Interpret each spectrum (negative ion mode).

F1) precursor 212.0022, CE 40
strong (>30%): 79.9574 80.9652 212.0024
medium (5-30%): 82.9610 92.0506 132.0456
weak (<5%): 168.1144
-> Level 2: Indoxyl sulfate | C8H7NO4S | [M-H]- | O=S(=O)(O)Oc1c[nH]c2ccccc12. Compound class: Organic acids and derivatives > Organic sulfuric acids and derivatives. Retention time: 176 s.
Peaks:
- 80.9652: HO3S-
- 92.0506: C6H6N-
- 132.0456: C8H6NO- (loss of SO3)
- 212.0024: C8H6NO4S- precursor

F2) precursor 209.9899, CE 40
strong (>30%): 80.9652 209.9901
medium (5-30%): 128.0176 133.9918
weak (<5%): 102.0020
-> Likely formula C5H9NO4S2 ([M-H]-, ion C5H8NO4S2-). Confidence 0.99. Retention time: 177 s.
Peaks:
- 80.9652: HO3S-
- 102.0020: C3H4NOS-
- 128.0176: C5H6NOS- (loss of H2O3S)
- 133.9918: C3H4NO3S- (loss of C2H4OS)
- 209.9901: C5H8NO4S2- precursor

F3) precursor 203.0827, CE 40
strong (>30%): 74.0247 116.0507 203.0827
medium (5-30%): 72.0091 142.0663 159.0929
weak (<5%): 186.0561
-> Tryptophan, C11H12N2O2, [M-H]-, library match (level 2). SMILES NC(Cc1c[nH]c2ccccc12)C(=O)O. Compound class: Organoheterocyclic compounds / Indoles and derivatives. Retention time: 181 s.
Peaks:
- 72.0091: C2H2NO2-
- 74.0247: C2H4NO2- glycinate
- 116.0507: C8H6N- (loss of C3H5NO2)
- 142.0663: C10H8N- (loss of CH3NO2)
- 159.0929: C10H11N2- (loss of CO2)
- 186.0561: C11H8NO2- (loss of NH3)
- 203.0827: C11H11N2O2- precursor

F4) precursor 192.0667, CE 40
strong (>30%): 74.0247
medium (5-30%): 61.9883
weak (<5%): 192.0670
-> [M-H]- of C10H11NO3: Phenylacetylglycine, O=C(O)CNC(=O)Cc1ccccc1. Likely class: Carboxylic acids and derivatives. Confidence 0.94. Retention time: 195 s.
Structure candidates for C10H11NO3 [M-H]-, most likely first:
- Phenylacetylglycine, O=C(O)CNC(=O)Cc1ccccc1 94%
- none of these 6%
Peaks:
- 74.0247: C2H4NO2- glycinate
- 192.0670: C10H10NO3- precursor

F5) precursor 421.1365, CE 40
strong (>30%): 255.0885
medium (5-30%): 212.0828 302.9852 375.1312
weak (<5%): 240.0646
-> Composition C18H21N4O8-; not identified further. Likely class: Pteridines and derivatives. Confidence 1.00. Retention time: 268 s.
Peaks:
- 212.0828: C12H10N3O-
- 375.1312: C17H19N4O6- (loss of CH2O2)

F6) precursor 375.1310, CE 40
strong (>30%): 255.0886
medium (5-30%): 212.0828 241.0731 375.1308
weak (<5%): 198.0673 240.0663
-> [M-H]-, C17H20N4O6, Cc1cc2nc3c(=O)[nH]c(=O)nc-3n(CC(O)C(O)C(O)CO)c2cc1C, Riboflavin [level 2] Stereochemistry is not determined. Belongs to Pteridines and derivatives. Retention time: 268 s.
Peaks:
- 212.0828: C12H10N3O-
- 240.0663: C14H10NO3-
- 375.1308: C17H19N4O6- precursor

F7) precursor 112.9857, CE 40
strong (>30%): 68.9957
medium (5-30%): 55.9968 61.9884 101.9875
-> Composition C2F3O2-; not identified further. Likely class: Carboxylic acids and derivatives. Confidence 0.96. Retention time: 351 s.
Peaks:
- 68.9957: CF3- (loss of CO2)

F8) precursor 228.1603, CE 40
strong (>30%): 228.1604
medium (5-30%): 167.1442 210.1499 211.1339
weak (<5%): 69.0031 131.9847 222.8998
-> Likely formula C12H23NO3 ([M-H]-, ion C12H22NO3-). Likely class: Fatty Acyls. Confidence 0.98. Retention time: 354 s.
Structure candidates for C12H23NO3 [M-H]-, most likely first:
- 12-amino-12-oxododecanoic acid, NC(=O)CCCCCCCCCCC(=O)O (in silico) 12%
- none of these 88%
Peaks:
- 167.1442: C11H19O- (loss of CH3NO2)
- 210.1499: C12H20NO2- (loss of H2O)
- 211.1339: C12H19O3- (loss of NH3)
- 228.1604: C12H22NO3- precursor

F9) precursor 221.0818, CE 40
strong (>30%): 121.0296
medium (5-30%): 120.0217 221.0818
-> Likely formula C12H14O4 ([M-H]-, ion C12H13O4-). Likely class: Benzene and substituted derivatives. Confidence 1.00. Retention time: 377 s.
Peaks:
- 121.0296: C7H5O2-
- 221.0818: C12H13O4- precursor

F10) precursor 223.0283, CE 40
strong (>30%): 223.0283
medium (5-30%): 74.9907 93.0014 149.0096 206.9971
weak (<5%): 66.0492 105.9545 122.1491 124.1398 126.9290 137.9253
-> Level 4: C7H12O6S | [M-H]-. Retention time: 385 s.
Peaks:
- 74.9907: C2H3OS-
- 93.0014: C2H5O2S-
- 149.0096: C4H5O6- (loss of C3H6S)
- 206.9971: C6H7O6S- (loss of CH4)
- 223.0283: C7H11O6S- precursor

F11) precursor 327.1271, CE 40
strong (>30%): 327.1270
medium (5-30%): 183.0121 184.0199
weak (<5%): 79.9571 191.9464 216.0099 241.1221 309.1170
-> Likely formula C16H24O5S ([M-H]-, ion C16H23O5S-). Likely class: Benzene and substituted derivatives. Confidence 1.00. Retention time: 391 s.
Structure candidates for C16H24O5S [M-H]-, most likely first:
- 9-(4-sulfophenyl)decanoic acid, CC(CCCCCCCC(=O)O)c1ccc(S(=O)(=O)O)cc1 46%
- none of these 54%
Peaks:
- 183.0121: C8H7O3S-
- 184.0199: C8H8O3S-•
- 309.1170: C16H21O4S- (loss of H2O)
- 327.1270: C16H23O5S- precursor

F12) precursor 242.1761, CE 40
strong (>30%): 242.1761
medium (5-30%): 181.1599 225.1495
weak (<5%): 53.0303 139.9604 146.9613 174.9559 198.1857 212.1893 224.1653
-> Likely formula C13H25NO3 ([M-H]-, ion C13H24NO3-). Likely class: Fatty Acyls. Confidence 0.99. Retention time: 393 s.
Structure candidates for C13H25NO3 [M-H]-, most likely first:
- 13-amino-13-oxotridecanoic acid, NC(=O)CCCCCCCCCCCC(=O)O (in silico) 17%
- none of these 83%
Peaks:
- 181.1599: C12H21O- (loss of CH3NO2)
- 198.1857: C12H24NO- (loss of CO2)
- 224.1653: C13H22NO2- (loss of H2O)
- 225.1495: C13H21O3- (loss of NH3)
- 242.1761: C13H24NO3- precursor

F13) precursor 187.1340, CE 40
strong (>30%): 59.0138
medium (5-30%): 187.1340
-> Composition C10H19O3-; not identified further. Confidence 1.00. Retention time: 417 s.
Peaks:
- 59.0138: C2H3O2-
- 187.1340: C10H19O3- precursor

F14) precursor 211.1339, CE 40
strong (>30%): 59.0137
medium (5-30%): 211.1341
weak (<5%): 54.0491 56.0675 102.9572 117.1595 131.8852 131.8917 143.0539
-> Likely formula C12H20O3 ([M-H]-, ion C12H19O3-). Confidence 0.93. Retention time: 423 s.
Structure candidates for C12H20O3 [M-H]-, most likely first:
- Dihydrojasmonic Acid, CCCCCC1C(=O)CCC1CC(=O)O 31%
- cucurbic acid, CCC=CCC1C(O)CCC1CC(=O)O 4%
- none of these 65%
Peaks:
- 59.0137: C2H3O2-
- 211.1341: C12H19O3- precursor

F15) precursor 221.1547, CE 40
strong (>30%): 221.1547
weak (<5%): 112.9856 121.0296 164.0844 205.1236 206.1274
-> Composition C14H21O2-; not identified further. Possibly formed in the source. Confidence 1.00. Retention time: 441 s.
Peaks:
- 121.0296: C7H5O2-
- 164.0844: C10H12O2-•
- 205.1236: C13H17O2- (loss of CH4)
- 221.1547: C14H21O2- precursor

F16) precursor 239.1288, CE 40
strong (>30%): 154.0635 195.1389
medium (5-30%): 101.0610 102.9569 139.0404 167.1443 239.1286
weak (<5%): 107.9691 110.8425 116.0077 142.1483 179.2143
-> Likely formula C13H20O4 ([M-H]-, ion C13H19O4-). Confidence 0.97. Retention time: 445 s.
Structure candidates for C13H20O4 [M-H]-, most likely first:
- CC(C)CC(=O)C1=C(O)C(CC(C)C)OC1=O 7%
- CC(C)(C)C(=O)C1(O)OC(=O)C=C1C(C)(C)C (in silico) 7%
- none of these 86%
Peaks:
- 101.0610: C5H9O2-
- 139.0404: C7H7O3-
- 154.0635: C8H10O3-•
- 167.1443: C11H19O- (loss of C2O3)
- 195.1389: C12H19O2- (loss of CO2)
- 239.1286: C13H19O4- precursor

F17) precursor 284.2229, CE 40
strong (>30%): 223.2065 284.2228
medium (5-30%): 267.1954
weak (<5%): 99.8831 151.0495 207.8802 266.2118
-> Likely formula C16H31NO3 ([M-H]-, ion C16H30NO3-). Likely class: Fatty Acyls. Confidence 0.99. Retention time: 482 s.
Structure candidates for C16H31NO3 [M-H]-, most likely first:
- 16-amino-16-oxohexadecanoic acid, NC(=O)CCCCCCCCCCCCCCC(=O)O (in silico) 16%
- none of these 84%
Peaks:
- 223.2065: C15H27O- (loss of CH3NO2)
- 266.2118: C16H28NO2- (loss of H2O)
- 267.1954: C16H27O3- (loss of NH3)
- 284.2228: C16H30NO3- precursor

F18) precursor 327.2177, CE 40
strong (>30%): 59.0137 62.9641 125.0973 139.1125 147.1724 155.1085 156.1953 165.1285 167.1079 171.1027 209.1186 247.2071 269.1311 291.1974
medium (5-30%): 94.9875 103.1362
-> Composition C18H31O5-; not identified further. Likely class: Fatty Acyls. Confidence 0.90. Retention time: 487 s.
Peaks:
- 59.0137: C2H3O2-
- 125.0973: C8H13O-
- 139.1125: C9H15O-
- 155.1085: C9H15O2-
- 165.1285: C11H17O-
- 167.1079: C10H15O2-
- 171.1027: C9H15O3-
- 209.1186: C12H17O3-
- 247.2071: C17H27O- (loss of CH4O4)
- 291.1974: C18H27O3- (loss of 2 H2O)

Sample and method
Source: Mus musculus
MS platform: Thermo Q Exactive HF hybrid Orbitrap
Study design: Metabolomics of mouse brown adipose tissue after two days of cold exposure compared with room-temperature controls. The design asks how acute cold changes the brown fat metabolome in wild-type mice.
Treatment: cold exposure 4 C
Genotype: wild type
Material: brown adipose tissue
Method: negative mode, BEH C18
Time: 2 days
Study: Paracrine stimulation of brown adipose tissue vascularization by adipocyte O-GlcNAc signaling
